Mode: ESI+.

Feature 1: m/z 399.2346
399.2352=999 C17H31N6O5+ (precursor)
158.0925=381 C6H12N3O2+
197.1285=257 C10H17N2O2+
175.1190=217 C6H15N4O2+
70.0659=143 C4H8N+
116.0720=141
71.0864=125 C5H11+
86.0973=119 C5H12N+
110.0726=101
112.0884=92
Assignment: Likely formula C17H30N6O5 ([M+H]+, ion C17H31N6O5+). tR 35 s.
Chance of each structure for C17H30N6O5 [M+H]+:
  Pyroglutamylisoleucylarginine, CCC(C)C(NC(=O)C1CCC(=O)N1)C(=O)NC(CCCN=C(N)N)C(=O)O, p=21%
  CC(C)CC(NC(=O)C1CCC(=O)N1)C(=O)NC(CCCN=C(N)N)C(=O)O, p=13%
  other, p=66%

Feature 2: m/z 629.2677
110.0713=999 C5H8N3+
324.1448=461
296.1496=290
159.0916=265 C10H11N2+
306.1186=170
629.2674=129 C28H37N8O9+ (precursor)
165.0770=113
325.1487=94
169.0760=88 C11H9N2+
195.0878=81
Assignment: Likely formula C28H36N8O9 ([M+H]+, ion C28H37N8O9+). Likely class: Polypeptides. tR 31 s.
Chance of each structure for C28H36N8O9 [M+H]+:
  CC(NC(=O)C(CO)NC(=O)C(CCC(=O)O)NC(=O)C(Cc1c[nH]c2ccccc12)NC(=O)C(N)Cc1cnc[nH]1)C(=O)O (in silico), p=18%
  other, p=82%

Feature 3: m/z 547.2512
110.0713=999 C5H8N3+
273.1381=367
301.1330=307 C8H21N4O8+
136.0778=91
285.0658=81
308.7183=80
407.0944=79 C15H15N6O8+
289.7888=72
262.2935=69
57.9632=68
Assignment: Likely formula C25H34N6O8 ([M+H]+, ion C25H35N6O8+). Likely class: Polypeptides. tR 95 s.

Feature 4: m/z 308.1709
290.1605=999 C14H20N5O2+ (H2O lost)
110.0726=778
251.1543=398
291.1631=247
223.1584=163
178.1364=134
262.1710=116
286.9264=105
86.0972=103 C5H12N+
233.1420=83
Assignment: Likely formula C14H21N5O3 ([M+H]+, ion C14H22N5O3+). Likely class: Carboxylic acids and derivatives. tR 102 s.
Chance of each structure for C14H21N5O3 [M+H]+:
  CC(C)CC1NC(=O)CNC(=O)C(Cc2cnc[nH]2)NC1=O (in silico), p=11%
  CC(C)CC1NC(=O)C(Cc2cnc[nH]2)NC(=O)CNC1=O (in silico), p=9%
  other, p=80%

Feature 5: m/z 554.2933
110.0713=999 C5H8N3+
209.1398=720
237.1342=406
164.1206=236
138.0672=59
352.1654=50
210.1459=43
423.2032=40
334.1516=40
238.1401=38
Assignment: Likely formula C24H39N7O8 ([M+H]+, ion C24H40N7O8+). tR 59 s.

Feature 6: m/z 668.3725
110.0728=999
296.1348=359
278.1293=228 C17H16N3O+
260.1191=224
223.1593=89
234.1384=84
138.0674=71
251.1543=68 C17H19N2+
261.1198=64
111.0759=61
Assignment: Likely formula C29H49N9O9 ([M+H]+, ion C29H50N9O9+). tR 105 s.

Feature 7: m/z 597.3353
225.0980=999
338.1814=239
110.0714=193 C5H8N3+
208.0715=169 C9H10N3O3+
86.0965=141 C5H12N+
197.1036=120 C8H13N4O2+
597.3349=118 C26H45N8O8+ (precursor)
167.0925=102
226.1018=100
179.0953=94
Assignment: Likely formula C26H44N8O8 ([M+H]+, ion C26H45N8O8+). Likely class: Polypeptides. tR 103 s.

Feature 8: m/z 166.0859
120.0807=999 C8H10N+ (CH2O2 lost)
84.9596=547
102.9701=137
121.0841=109
120.9807=67
166.0858=40 C9H12NO2+ (precursor)
143.9967=38
131.0492=33
103.0540=32
Assignment: Likely formula C9H11NO2 ([M+H]+, ion C9H12NO2+). tR 45 s.
Chance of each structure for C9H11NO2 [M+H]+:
  Phenylalanine, NC(Cc1ccccc1)C(=O)O, p=42%
  other, p=58%

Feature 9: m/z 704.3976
263.1383=999 C14H19N2O3+
70.0653=983 C4H8N+
86.0965=640 C5H12N+
350.1772=383
143.1180=338 C7H15N2O+
185.1284=300 C9H17N2O2+
242.1534=284 C16H20NO+
157.1352=252
157.0993=197
185.0950=196 C13H13O+
Assignment: Likely formula C34H53N7O9 ([M+H]+, ion C34H54N7O9+). Likely class: Polypeptides. tR 174 s.

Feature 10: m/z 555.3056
70.0654=999 C4H8N+
555.3008=677 C27H39N8O5+ (precursor)
527.3092=590 C26H39N8O4+ (CO lost)
157.1108=323
112.0881=312
528.3207=210
274.1585=205 C20H20N+
408.2407=120 C23H30N5O2+
371.2130=116
195.1143=103 C10H15N2O2+
Assignment: Likely formula C27H38N8O5 ([M+H]+, ion C27H39N8O5+). tR 129 s.
Chance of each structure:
  NC(N)=NCCCC(N)C(=O)N1CCCC1C(=O)N1CCCC1C(=O)NCC(=O)NC(Cc1ccccc1)C(=O)O as [M+H-H2O]+, p=6%
  N=C(N)NCCCC1NC(=O)C2CCCN2C(=O)C(Cc2ccccc2)NC(=O)CNC(=O)C2CCCN2C1=O as [M+H]+ (in silico), p=6%
  N=C(N)NCCCC(N)C(=O)N1CCCC1C(=O)N1CCCC1C(=O)NC(Cc1c[nH]c2ccccc12)C(=O)O as [M+H]+ (in silico), p=3%
  other, p=85%

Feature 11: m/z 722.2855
70.0653=999 C4H8N+
375.1707=843
226.1185=587 C10H16N3O3+
115.0881=309
104.0537=246 C4H10NS+
217.0851=200
260.1080=149
278.1196=102
358.1455=98
376.1781=92
Assignment: Likely formula C28H47N7O11S2 ([M+H]+, ion C28H48N7O11S2+). Likely class: Polypeptides. tR 124 s.

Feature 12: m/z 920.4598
70.0653=999 C4H8N+
112.0870=428 C5H10N3+
126.0566=189
136.0777=163
72.0816=159 C4H10N+
263.1415=77
171.0780=76
237.1371=72 C16H17N2+
209.1428=70
192.1155=54
Assignment: Ion formula C44H62N11O11+; adduct and structure open. Likely class: Polypeptides. tR 143 s.

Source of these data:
Sample origin: Homo sapiens
MS platform: Q Exactive
Preparation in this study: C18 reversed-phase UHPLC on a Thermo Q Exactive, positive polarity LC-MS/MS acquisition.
Material: blood plasma
Method: C18 RP-UHPLC, positive mode, Q Exactive
Dataset: ONR HumanStudy
Keywords: Sleep
Repository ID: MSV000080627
